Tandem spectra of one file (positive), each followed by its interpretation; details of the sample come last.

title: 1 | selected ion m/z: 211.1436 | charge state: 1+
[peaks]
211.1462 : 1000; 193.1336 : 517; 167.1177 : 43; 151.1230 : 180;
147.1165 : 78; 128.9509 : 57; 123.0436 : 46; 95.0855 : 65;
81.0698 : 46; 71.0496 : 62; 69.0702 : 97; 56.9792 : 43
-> No confident match or formula. tR 2.3 min.

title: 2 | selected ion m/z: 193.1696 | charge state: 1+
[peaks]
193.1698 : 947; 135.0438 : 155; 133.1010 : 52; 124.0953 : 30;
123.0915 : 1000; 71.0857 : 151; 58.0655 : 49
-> Ion formula probably C12H21N2+. tR 2.3 min.
Peak assignments: 58.0655 = C3H8N+; 71.0857 = C5H11+; 123.0915 = C7H11N2+ loss of C5H10; 133.1010 = C10H13+ loss of C2H8N2; 193.1698 = C12H21N2+ precursor

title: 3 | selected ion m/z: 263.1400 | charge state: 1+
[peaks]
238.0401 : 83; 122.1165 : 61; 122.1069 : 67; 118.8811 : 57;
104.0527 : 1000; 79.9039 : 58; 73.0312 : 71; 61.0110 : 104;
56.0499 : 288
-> No confident match or formula. tR 1.7 min.

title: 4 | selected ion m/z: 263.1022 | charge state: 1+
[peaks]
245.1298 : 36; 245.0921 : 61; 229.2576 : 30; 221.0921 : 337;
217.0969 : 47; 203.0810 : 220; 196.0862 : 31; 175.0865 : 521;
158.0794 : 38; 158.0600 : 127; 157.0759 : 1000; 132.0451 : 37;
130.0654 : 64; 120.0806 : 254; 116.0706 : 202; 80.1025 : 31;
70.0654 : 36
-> Likely formula C13H14N2O4 ([M+H]+, ion C13H15N2O4+). Likely class: Indoles and derivatives. tR 2.0 min.
Peak assignments: 116.0706 = C5H10NO2+; 120.0806 = C8H10N+; 130.0654 = C9H8N+; 157.0759 = C10H9N2+; 158.0600 = C10H8NO+; 175.0865 = C10H11N2O+ loss of C3H4O3; 203.0810 = C11H11N2O2+ loss of C2H4O2; 217.0969 = C12H13N2O2+ loss of CH2O2; 221.0921 = C11H13N2O3+ loss of C2H2O; 245.0921 = C13H13N2O3+ loss of H2O
Possible structures for C13H14N2O4 [M+H]+ (probability): CC(=O)N1C(C(=O)O)CC2(O)c3ccccc3NC12 40%; 2-acetamido-3-(2-oxo-1,3-dihydroindol-3-yl)propanoic acid, CC(=O)NC(CC1C(=O)Nc2ccccc21)C(=O)O 16%; something else 44%

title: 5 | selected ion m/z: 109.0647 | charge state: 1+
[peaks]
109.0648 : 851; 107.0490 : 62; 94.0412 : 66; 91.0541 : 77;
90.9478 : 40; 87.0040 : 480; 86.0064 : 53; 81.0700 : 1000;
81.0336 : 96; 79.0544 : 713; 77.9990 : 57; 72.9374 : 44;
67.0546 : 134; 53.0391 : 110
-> Composition C7H9O+; not identified further. tR 2.1 min.
Peak assignments: 53.0391 = C4H5+ loss of C3H4O; 67.0546 = C5H7+ loss of C2H2O; 79.0544 = C6H7+ loss of CH2O; 81.0336 = C5H5O+ loss of C2H4; 81.0700 = C6H9+ loss of CO; 91.0541 = C7H7+ loss of H2O; 109.0648 = C7H9O+ precursor
Possible structures for C7H8O [M+H]+ (probability): Benzyl alcohol, OCc1ccccc1 7%; 2-propenylfuran, CC=Cc1ccco1 4%; something else 89%

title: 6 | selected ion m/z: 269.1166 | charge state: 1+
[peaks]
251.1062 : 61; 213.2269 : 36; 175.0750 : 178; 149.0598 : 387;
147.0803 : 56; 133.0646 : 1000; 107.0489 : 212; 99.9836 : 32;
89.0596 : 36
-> Composition C17H17O3+; not identified further. tR 2.2 min.
Peak assignments: 107.0489 = C7H7O+; 133.0646 = C9H9O+; 147.0803 = C10H11O+; 149.0598 = C9H9O2+; 175.0750 = C11H11O2+ loss of C6H6O; 251.1062 = C17H15O2+ loss of H2O

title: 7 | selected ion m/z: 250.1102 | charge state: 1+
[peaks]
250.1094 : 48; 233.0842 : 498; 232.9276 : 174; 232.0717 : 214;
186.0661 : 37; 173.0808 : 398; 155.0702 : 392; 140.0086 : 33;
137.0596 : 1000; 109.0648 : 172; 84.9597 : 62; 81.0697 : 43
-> Likely formula C10H16O4S ([M+NH4]+, ion C10H20NO4S+). tR 1.0 min.
Peak assignments: 81.0697 = C6H9+; 109.0648 = C7H9O+; 137.0596 = C8H9O2+; 155.0702 = C8H11O3+ loss of C2H9NOS; 173.0808 = C8H13O4+ loss of C2H7NS; 233.0842 = C10H17O4S+ loss of NH3; 250.1094 = C10H20NO4S+ precursor

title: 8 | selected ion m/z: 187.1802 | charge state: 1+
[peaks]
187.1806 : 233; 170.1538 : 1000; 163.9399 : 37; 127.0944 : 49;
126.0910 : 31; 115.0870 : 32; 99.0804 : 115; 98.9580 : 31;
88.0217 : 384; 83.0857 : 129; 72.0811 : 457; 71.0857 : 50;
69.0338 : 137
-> Likely formula C10H22N2O ([M+H]+, ion C10H23N2O+). Likely class: Carboximidic acids and derivatives. tR 1.7 min.
Peak assignments: 69.0338 = C4H5O+; 71.0857 = C5H11+; 72.0811 = C4H10N+; 83.0857 = C6H11+; 99.0804 = C6H11O+ loss of C4H12N2; 170.1538 = C10H20NO+ loss of NH3; 187.1806 = C10H23N2O+ precursor
Possible structures for C10H22N2O [M+H]+ (probability): N-(4-aminobutyl)-2,3-dimethylbutanamide, CC(C)C(C)C(=O)NCCCCN 8%; N-(4-aminobutyl)-3-methylpentanamide, CCC(C)CC(=O)NCCCCN (in silico) 6%; putrescine-C6:0, CCCCCC(=O)NCCCCN (in silico) 3%; something else 83%

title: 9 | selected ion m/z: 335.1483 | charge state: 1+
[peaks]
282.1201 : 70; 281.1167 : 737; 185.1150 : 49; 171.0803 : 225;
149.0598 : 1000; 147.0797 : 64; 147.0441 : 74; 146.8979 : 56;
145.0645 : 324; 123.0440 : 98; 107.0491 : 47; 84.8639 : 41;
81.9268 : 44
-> Likely formula C18H22O6 ([M+H]+, ion C18H23O6+). tR 2.1 min.
Peak assignments: 107.0491 = C7H7O+; 123.0440 = C7H7O2+; 145.0645 = C10H9O+; 147.0441 = C9H7O2+; 147.0797 = C10H11O+; 149.0598 = C9H9O2+; 171.0803 = C12H11O+; 281.1167 = C18H17O3+ loss of 3 H2O

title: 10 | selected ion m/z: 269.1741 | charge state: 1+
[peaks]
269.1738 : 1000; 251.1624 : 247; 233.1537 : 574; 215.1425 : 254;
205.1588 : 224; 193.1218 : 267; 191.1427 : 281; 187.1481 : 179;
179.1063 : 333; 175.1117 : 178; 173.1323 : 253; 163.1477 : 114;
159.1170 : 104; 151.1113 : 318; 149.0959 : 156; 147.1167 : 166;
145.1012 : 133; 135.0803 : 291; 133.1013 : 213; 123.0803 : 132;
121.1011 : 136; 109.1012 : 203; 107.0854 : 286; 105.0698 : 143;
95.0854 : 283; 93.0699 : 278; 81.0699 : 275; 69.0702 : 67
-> Likely formula C15H24O4 ([M+H]+, ion C15H25O4+). tR 2.4 min.
Peak assignments: 69.0702 = C5H9+; 81.0699 = C6H9+; 93.0699 = C7H9+; 95.0854 = C7H11+; 105.0698 = C8H9+; 107.0854 = C8H11+; 109.1012 = C8H13+; 121.1011 = C9H13+; 123.0803 = C8H11O+; 133.1013 = C10H13+; 135.0803 = C9H11O+; 145.1012 = C11H13+; 147.1167 = C11H15+; 149.0959 = C10H13O+; 151.1113 = C10H15O+; 159.1170 = C12H15+; 163.1477 = C12H19+; 173.1323 = C13H17+ loss of C2H8O4; 175.1117 = C12H15O+ loss of C3H10O3; 179.1063 = C11H15O2+ loss of C4H10O2; 187.1481 = C14H19+ loss of CH6O4; 191.1427 = C13H19O+ loss of C2H6O3; 193.1218 = C12H17O2+ loss of C3H8O2; 205.1588 = C14H21O+ loss of CH2O2 + H2O; 215.1425 = C15H19O+ loss of 3 H2O; 233.1537 = C15H21O2+ loss of 2 H2O; 269.1738 = C15H25O4+ precursor
Possible structures for C15H24O4 [M+H]+ (probability): Deoxydihydro-artemisinin, CC1CCC2C(C)C(O)OC3OC4(C)CCC1C32O4 10%; CC1CCC2C(C)COC3OC4(C)CCC1C32OO4 3%; something else 87%

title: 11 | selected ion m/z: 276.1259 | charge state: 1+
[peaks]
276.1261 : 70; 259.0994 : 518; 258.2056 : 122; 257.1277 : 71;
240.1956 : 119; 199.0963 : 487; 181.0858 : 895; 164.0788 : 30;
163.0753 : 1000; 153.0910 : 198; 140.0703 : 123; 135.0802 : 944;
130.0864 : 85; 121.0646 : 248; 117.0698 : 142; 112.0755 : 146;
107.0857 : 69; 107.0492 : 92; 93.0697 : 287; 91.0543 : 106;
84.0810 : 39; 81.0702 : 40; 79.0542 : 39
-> Composition C12H22NO4S+; not identified further. tR 2.5 min.
Peak assignments: 91.0543 = C7H7+; 93.0697 = C7H9+; 107.0492 = C7H7O+; 107.0857 = C8H11+; 117.0698 = C9H9+; 121.0646 = C8H9O+; 135.0802 = C9H11O+; 153.0910 = C9H13O2+; 163.0753 = C10H11O2+; 181.0858 = C10H13O3+ loss of C2H9NOS; 199.0963 = C10H15O4+ loss of C2H7NS; 259.0994 = C12H19O4S+ loss of NH3; 276.1261 = C12H22NO4S+ precursor

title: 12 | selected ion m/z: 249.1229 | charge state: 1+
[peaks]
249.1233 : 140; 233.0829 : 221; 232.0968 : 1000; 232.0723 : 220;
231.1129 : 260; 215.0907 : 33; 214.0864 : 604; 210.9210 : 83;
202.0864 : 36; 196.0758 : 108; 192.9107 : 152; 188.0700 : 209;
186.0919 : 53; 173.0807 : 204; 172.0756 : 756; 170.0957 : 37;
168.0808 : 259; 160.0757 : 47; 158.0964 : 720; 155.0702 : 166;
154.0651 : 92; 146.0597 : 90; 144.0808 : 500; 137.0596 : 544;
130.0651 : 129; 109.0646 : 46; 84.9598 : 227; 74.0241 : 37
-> Likely formula C13H16N2O3 ([M+H]+, ion C13H17N2O3+). tR 1.0 min.
Peak assignments: 109.0646 = C7H9O+; 130.0651 = C9H8N+; 137.0596 = C8H9O2+; 144.0808 = C10H10N+; 146.0597 = C9H8NO+; 154.0651 = C11H8N+ loss of C2H9NO3; 155.0702 = C8H11O3+ loss of C5H6N2; 158.0964 = C11H12N+ loss of C2H5NO3; 160.0757 = C10H10NO+ loss of C3H7NO2; 168.0808 = C12H10N+ loss of CH7NO3; 172.0756 = C11H10NO+ loss of C2H7NO2; 186.0919 = C12H12NO+ loss of CH5NO2; 188.0700 = C11H10NO2+ loss of C2H7NO; 196.0758 = C13H10NO+ loss of 2 H2O + NH3; 214.0864 = C13H12NO2+ loss of H2O + NH3; 231.1129 = C13H15N2O2+ loss of H2O; 232.0968 = C13H14NO3+ loss of NH3; 249.1233 = C13H17N2O3+ precursor
Possible structures for C13H16N2O3 [M+H]+ (probability): 2-amino-3-[2-(2-hydroxyethyl)-1H-indol-3-yl]propanoic acid, NC(Cc1c(CCO)[nH]c2ccccc12)C(=O)O 19%; NC(CC12OCCC1Nc1ccccc12)C(=O)O 3%; NC(CC12CCOC1Nc1ccccc12)C(=O)O 3%; something else 75%

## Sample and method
Sample origin: Rattus norvegicus
Acquired on: Q Exactive
Preparation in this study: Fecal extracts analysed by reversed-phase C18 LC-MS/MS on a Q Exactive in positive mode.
Treatment: prebiotic diet
Material: feces
Setting: chronic disruption of rhythms
Dataset: ONR Primary - Rat - fecal
